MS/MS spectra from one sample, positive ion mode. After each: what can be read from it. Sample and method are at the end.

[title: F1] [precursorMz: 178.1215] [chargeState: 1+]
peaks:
91.0525 147 <C7H7+ (loss of C4H9NO)>
119.0491 75 <C8H7O+ (loss of C3H9N)>
121.0745 95
136.9709 56
153.9372 52
178.1229 1000 <precursor>
Call: Ion formula C11H16NO+; adduct and structure open. Eluted at 645 s.

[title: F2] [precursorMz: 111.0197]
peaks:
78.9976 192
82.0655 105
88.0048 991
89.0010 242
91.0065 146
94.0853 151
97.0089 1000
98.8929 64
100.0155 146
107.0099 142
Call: No confident match or formula. Eluted at 671 s.

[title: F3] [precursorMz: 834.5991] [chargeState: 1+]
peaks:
124.9995 50 <C2H6O4P+>
146.9808 76
184.0730 1000 <C5H15NO4P+>
185.0741 43
627.5298 24
649.5172 133
650.5206 49
651.5331 71
652.5281 32
734.5798 31
773.4971 50
774.5149 39
775.5059 20
779.4855 24
832.5856 372
834.5952 247 <precursor>
Call: [M+H]+ of PC 40:6, C48H84NO8P. Eluted at 658 s.

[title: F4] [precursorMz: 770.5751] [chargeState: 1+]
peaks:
123.1161 23
146.9806 86
164.0055 35
184.0727 1000 <C5H15NO4P+>
185.0792 28
265.2576 24
339.2866 34
478.3226 100 <C24H49NO6P+>
599.4926 27
626.5184 43
627.5281 58 <C41H71O4+ (loss of C2H10NO4P)>
628.5297 44 <C40H70NO4+ (loss of C3H11O4P)>
629.5489 129 <C41H73O4+ (loss of C2H8NO4P)>
630.5551 106 <C37H77NO4P+ (loss of C6H4O4)>
709.5275 32
756.5472 47 <C42H79NO8P+ (loss of CH2)>
760.5802 43
761.5814 32
766.5554 44
767.5385 67
768.5548 69
770.5834 74
Call: Ion formula C43H81NO8P+; adduct and structure open. Likely class: Glycerophospholipids. Eluted at 673 s.

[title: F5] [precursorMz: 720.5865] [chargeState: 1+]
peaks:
104.1096 26
109.0982 26
118.0834 21
121.1048 29
184.0723 1000 <C5H15NO4P+>
185.0739 103
215.0502 22
274.0933 22
280.2646 25
282.2799 39
292.1006 39
293.1198 33
308.2990 25
520.5111 36
537.0483 27
577.2117 29
577.5196 275 <C37H69O4+ (loss of C3H14NO3P)>
578.5180 122
579.5223 92
701.4486 22
718.5656 166
720.5856 216 <precursor>
Call: ether phosphatidylcholine; PC O-32:0; C40H82NO7P; [M+H]+. Sum composition; the individual chains are not resolved. Eluted at 678 s.

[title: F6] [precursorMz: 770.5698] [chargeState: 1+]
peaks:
124.9986 57 <C2H6O4P+>
146.9788 35
164.0057 31
184.0725 1000 <C5H15NO4P+>
185.0788 43
478.3296 50 <C24H49NO6P+>
599.5009 31
627.5340 106 <C41H71O4+ (loss of C2H10NO4P)>
628.5355 30
629.5545 124
630.5558 83 <C37H77NO4P+ (loss of C6H4O4)>
713.4526 25
756.5580 49
757.5583 25
760.5867 93
761.5817 39
766.5214 43
766.5623 30
767.0530 39
767.5425 40
768.5709 111
770.5798 141
Call: Ion formula C43H81NO8P+; adduct and structure open. Likely class: Glycerophospholipids. Eluted at 677 s.

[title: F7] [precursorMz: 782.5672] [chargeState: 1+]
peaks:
86.0956 20 <C5H12N+>
124.9988 8
146.9807 160 <C2H5NaO4P+>
184.0730 116
389.3049 13 <C25H41O3+>
467.2516 7 <C23H41NaO6P+>
577.5202 67
578.5217 25
599.5009 123
600.5055 46
601.5074 9
638.5569 7
723.4933 139 <C39H73NaO8P+ (loss of C3H9N)>
724.4985 59
725.4970 13
778.5722 12
779.5759 21
780.5681 13
782.5673 1000 <precursor>
Call: [M+Na]+ of PC 34:1, C42H82NO8P. Eluted at 663 s.

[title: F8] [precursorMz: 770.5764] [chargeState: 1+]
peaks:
146.9786 36
184.0723 1000 <C5H15NO4P+>
185.0752 44
341.3000 26
478.3260 31
504.3362 28
627.5310 63 <C41H71O4+ (loss of C2H10NO4P)>
628.5347 38
629.5520 99
630.5559 47
708.5118 21
709.4952 21
723.5025 28
724.5110 21
757.5455 21
760.5979 40
766.5605 24
767.0440 24
768.5615 90
Call: Ion formula C43H81NO8P+; adduct and structure open. Likely class: Glycerophospholipids. Eluted at 679 s.

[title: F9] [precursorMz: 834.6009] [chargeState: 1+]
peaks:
146.9798 22
184.0723 1000 <C5H15NO4P+>
185.0748 71
649.5208 45
651.5385 40
773.5135 23
832.5811 65
834.5980 151 <precursor>
Call: [M+H]+ of PC 40:6, C48H84NO8P. Eluted at 639 s.

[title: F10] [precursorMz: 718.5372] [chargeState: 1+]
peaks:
83.0870 35
137.1289 35
177.0670 47 <C7H14O3P+>
184.0711 1000 <C5H15NO4P+>
185.0761 78
222.1387 36
239.2371 56 <C16H31O+>
265.2508 78 <C18H33O+>
274.0952 59
280.2626 76 <C18H34NO+>
282.2730 48
339.2853 78 <C21H39O3+>
437.3387 39
568.9068 41
577.5171 551 <C37H69O4+ (loss of C2H8NO4P)>
578.4658 38
578.5231 208
579.5401 127
698.4197 39
715.4089 40
716.5425 43
718.5303 292 <precursor>
Call: Ion formula C39H77NO8P+; adduct and structure open. Likely class: Glycerophospholipids. Eluted at 643 s.

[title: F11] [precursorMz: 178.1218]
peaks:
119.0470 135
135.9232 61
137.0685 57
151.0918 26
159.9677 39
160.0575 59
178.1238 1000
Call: Not annotated. Eluted at 641 s.

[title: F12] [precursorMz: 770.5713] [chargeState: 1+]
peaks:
124.9991 31
146.9820 44
184.0720 1000 <C5H15NO4P+>
185.0753 67
341.3027 45 <C21H41O3+>
478.3412 50 <C28H49NO3P+>
551.4988 32
577.5176 25
627.5290 65 <C41H71O4+ (loss of C2H10NO4P)>
628.5377 67 <C37H75NO4P+ (loss of C6H6O4)>
629.5532 116
630.5518 71 <C37H77NO4P+ (loss of C6H4O4)>
631.5648 32
723.5012 54
756.5531 42 <C42H79NO8P+ (loss of CH2)>
757.5745 27
760.5849 43
766.5415 49
767.0457 25
767.5438 60
768.5667 127
770.5693 165
Call: Ion formula C43H81NO8P+; adduct and structure open. Likely class: Glycerophospholipids. Eluted at 676 s.

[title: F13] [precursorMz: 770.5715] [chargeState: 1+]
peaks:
86.0966 43 <C5H12N+>
121.1018 46
125.0022 43
146.9801 114
164.0089 44 <C4H7NO4P+>
184.0722 1000 <C5H15NO4P+>
185.0756 82
341.3070 50
363.9807 42
478.3268 112 <C24H49NO6P+>
627.5330 105 <C41H71O4+ (loss of C2H10NO4P)>
629.5529 160
630.5505 56 <C37H77NO4P+ (loss of C6H4O4)>
708.5157 45
734.5673 46
756.5575 70
760.5912 71
766.5654 46
767.0495 56
767.5517 89
768.5625 141
770.5734 195 <precursor>
Call: Ion formula C43H81NO8P+; adduct and structure open. Likely class: Glycerophospholipids. Eluted at 671 s.

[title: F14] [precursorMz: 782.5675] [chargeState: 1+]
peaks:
86.0954 52 <C5H12N+>
124.9977 66
146.9804 148 <C2H5NaO4P+>
184.0720 1000
185.0762 41
389.3017 47
390.3116 32
577.5185 50
578.5218 21
599.5029 101 <C39H67O4+ (loss of C3H15NNaO4P)>
600.5065 25
637.5499 20
723.4922 111 <C39H73NaO8P+ (loss of C3H9N)>
724.4887 45 <C38H72NNaO8P+ (loss of C4H10)>
778.5788 45
779.5712 77
780.5773 27
782.5670 342 <precursor>
Call: Ion formula C42H82NNaO8P+; adduct and structure open. Likely class: Glycerophospholipids. Eluted at 648 s.

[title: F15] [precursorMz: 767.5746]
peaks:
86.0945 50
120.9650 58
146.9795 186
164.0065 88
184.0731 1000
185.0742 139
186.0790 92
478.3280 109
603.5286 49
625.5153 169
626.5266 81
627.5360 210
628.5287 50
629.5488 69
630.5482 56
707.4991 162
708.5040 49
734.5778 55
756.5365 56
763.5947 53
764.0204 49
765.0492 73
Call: Not annotated. Eluted at 653 s.

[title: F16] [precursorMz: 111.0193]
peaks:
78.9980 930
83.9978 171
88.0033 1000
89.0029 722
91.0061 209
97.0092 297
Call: Unassigned. Eluted at 663 s.

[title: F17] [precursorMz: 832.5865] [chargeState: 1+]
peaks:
86.0964 75 <C5H12N+>
119.0874 34
124.9996 44 <C2H6O4P+>
146.9807 140
184.0724 1000 <C5H15NO4P+>
185.0740 108
203.1821 29
318.3097 29
478.3331 27
551.5162 30
573.4843 30
627.5394 47
649.5161 83
650.5164 61
651.5303 78
652.5530 27
668.6676 39
734.5765 34
773.5062 66 <C45H74O8P+ (loss of C3H9N)>
774.5123 50
830.5224 38
832.5781 417 <precursor>
Call: C48H83NO8P+; most likely C48H82NO8P as [M+H]+. No structure assigned. Likely class: Glycerophospholipids. Eluted at 657 s.

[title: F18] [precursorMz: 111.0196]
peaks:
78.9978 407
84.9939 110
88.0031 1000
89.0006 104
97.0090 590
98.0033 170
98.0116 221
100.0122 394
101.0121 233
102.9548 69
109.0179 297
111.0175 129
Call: No annotation. Eluted at 651 s.

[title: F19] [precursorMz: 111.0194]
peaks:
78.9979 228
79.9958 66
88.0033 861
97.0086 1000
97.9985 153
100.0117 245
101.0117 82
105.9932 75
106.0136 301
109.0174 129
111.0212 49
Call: Not annotated. Eluted at 654 s.

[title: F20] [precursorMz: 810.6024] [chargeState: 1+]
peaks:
124.9985 64 <C2H6O4P+>
184.0722 1000 <C5H15NO4P+>
185.0758 75
625.5155 33
627.5299 33
808.5814 56
810.6006 412 <precursor>
Call: phosphatidylcholine; PC 38:4; C46H84NO8P; [M+H]+. Sum composition; the individual chains are not resolved. Eluted at 639 s.

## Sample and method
Organism: Mus musculus
Acquired on: maXis
Sample: health: autism spectrum disorder model
Title: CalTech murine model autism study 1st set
